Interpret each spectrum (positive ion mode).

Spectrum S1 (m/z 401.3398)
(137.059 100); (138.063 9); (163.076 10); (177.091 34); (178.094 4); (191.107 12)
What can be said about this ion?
The ion is C27H45O2+. RT 11.9 min.
Fragment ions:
  137.059: C8H9O2+
  163.076: C10H11O2+
  177.091: C11H13O2+
  191.107: C12H15O2+

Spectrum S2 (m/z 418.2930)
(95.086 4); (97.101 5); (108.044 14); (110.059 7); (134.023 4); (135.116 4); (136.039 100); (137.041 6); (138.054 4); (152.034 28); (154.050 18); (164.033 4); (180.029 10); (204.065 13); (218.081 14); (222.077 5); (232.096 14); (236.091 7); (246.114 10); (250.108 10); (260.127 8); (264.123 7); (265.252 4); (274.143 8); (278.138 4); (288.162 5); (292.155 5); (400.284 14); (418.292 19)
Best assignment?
The ion is C25H40NO4+. Class: Benzene and substituted derivatives. RT 11.8 min.
Fragment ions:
  95.086: C7H11+
  97.101: C7H13+
  108.044: C6H6NO+
  110.059: C6H8NO+
  134.023: C7H4NO2+
  135.116: C10H15+
  136.039: C7H6NO2+
  138.054: C7H8NO2+
  152.034: C7H6NO3+
  154.050: C7H8NO3+
  164.033: C8H6NO3+
  180.029: C8H6NO4+
  204.065: C11H10NO3+
  218.081: C12H12NO3+
  222.077: C11H12NO4+
  232.096: C13H14NO3+
  236.091: C12H14NO4+
  260.127: C15H18NO3+
  264.123: C14H18NO4+
  265.252: C18H33O+
  274.143: C16H20NO3+
  278.138: C15H20NO4+
  400.284: C25H38NO3+ (H2O lost)
  418.292: C25H40NO4+ precursor

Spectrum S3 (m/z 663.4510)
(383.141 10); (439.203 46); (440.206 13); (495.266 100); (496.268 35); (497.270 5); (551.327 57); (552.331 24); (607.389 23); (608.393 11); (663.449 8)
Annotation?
Tris(2,4-di-tert-butylphenyl)phosphate, C42H63O4P, [M+H]+, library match (level 2). SMILES CC(C)(C)c1cc(C(C)(C)C)ccc1OP(=O)(Oc1ccc(C(C)(C)C)cc1C(C)(C)C)Oc1ccc(C(C)(C)C)cc1C(C)(C)C. Compound class: Organic acids and derivatives > Organic phosphoric acids and derivatives. RT 15.2 min.
Fragment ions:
  383.141: C22H24O4P+
  439.203: C26H32O4P+
  495.266: C30H40O4P+
  551.327: C34H48O4P+
  607.389: C38H56O4P+ (C4H8 lost)
  663.449: C42H64O4P+ precursor

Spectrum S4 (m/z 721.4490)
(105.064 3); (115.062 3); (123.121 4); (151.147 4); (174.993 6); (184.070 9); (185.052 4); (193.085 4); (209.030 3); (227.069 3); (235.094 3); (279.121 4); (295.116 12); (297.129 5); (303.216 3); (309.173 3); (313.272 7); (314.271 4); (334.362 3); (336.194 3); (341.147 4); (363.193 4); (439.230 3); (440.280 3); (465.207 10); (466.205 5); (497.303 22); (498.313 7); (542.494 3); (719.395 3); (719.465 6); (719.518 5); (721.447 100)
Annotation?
No annotation. RT 12.0 min.

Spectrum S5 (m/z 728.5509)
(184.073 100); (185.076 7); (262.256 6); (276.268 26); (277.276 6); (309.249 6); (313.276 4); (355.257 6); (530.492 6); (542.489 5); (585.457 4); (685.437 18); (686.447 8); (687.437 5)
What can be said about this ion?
Not annotated. RT 13.8 min.

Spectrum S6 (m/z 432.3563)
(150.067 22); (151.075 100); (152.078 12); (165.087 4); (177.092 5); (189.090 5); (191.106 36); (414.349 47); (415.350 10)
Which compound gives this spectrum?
Best formula C26H45N3O2 as [M+H]+; not identified further. RT 12.5 min.
Fragment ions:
  150.067: C9H10O2+•
  151.075: C9H11O2+
  189.090: C12H13O2+
  191.106: C12H15O2+
  414.349: C26H44N3O+ (H2O lost)

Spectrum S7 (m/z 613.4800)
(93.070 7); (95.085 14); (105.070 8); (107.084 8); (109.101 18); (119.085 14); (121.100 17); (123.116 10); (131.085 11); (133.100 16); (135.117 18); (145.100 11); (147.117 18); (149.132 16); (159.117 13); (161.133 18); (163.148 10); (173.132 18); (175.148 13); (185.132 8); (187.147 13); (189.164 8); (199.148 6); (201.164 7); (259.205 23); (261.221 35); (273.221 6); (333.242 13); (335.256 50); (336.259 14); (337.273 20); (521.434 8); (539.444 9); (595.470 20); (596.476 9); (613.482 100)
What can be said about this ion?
Ion C39H65O5+, likely [M+H]+ of C39H64O5; structure open. Class: Glycerolipids. RT 12.9 min.
Fragment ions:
  93.070: C7H9+
  95.085: C7H11+
  105.070: C8H9+
  107.084: C8H11+
  109.101: C8H13+
  119.085: C9H11+
  121.100: C9H13+
  123.116: C9H15+
  131.085: C10H11+
  133.100: C10H13+
  135.117: C10H15+
  145.100: C11H13+
  147.117: C11H15+
  149.132: C11H17+
  159.117: C12H15+
  161.133: C12H17+
  163.148: C12H19+
  173.132: C13H17+
  175.148: C13H19+
  185.132: C14H17+
  187.147: C14H19+
  189.164: C14H21+
  199.148: C15H19+
  259.205: C18H27O+
  261.221: C18H29O+
  273.221: C19H29O+
  333.242: C21H33O3+
  335.256: C21H35O3+
  337.273: C21H37O3+
  521.434: C36H57O2+ (C3H8O3 lost)
  539.444: C36H59O3+ (C3H6O2 lost)
  595.470: C39H63O4+ (H2O lost)
  613.482: C39H65O5+ precursor

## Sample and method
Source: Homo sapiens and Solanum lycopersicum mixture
Acquired on: maXis
Preparation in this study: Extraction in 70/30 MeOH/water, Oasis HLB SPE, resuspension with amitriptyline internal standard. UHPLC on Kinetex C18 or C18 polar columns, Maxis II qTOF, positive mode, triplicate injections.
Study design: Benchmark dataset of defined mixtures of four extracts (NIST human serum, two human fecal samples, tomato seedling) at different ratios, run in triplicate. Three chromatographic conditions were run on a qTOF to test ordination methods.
Serum percent: 20
Extract: 70/30 methanol/water, SPE Oasis HLB
Material: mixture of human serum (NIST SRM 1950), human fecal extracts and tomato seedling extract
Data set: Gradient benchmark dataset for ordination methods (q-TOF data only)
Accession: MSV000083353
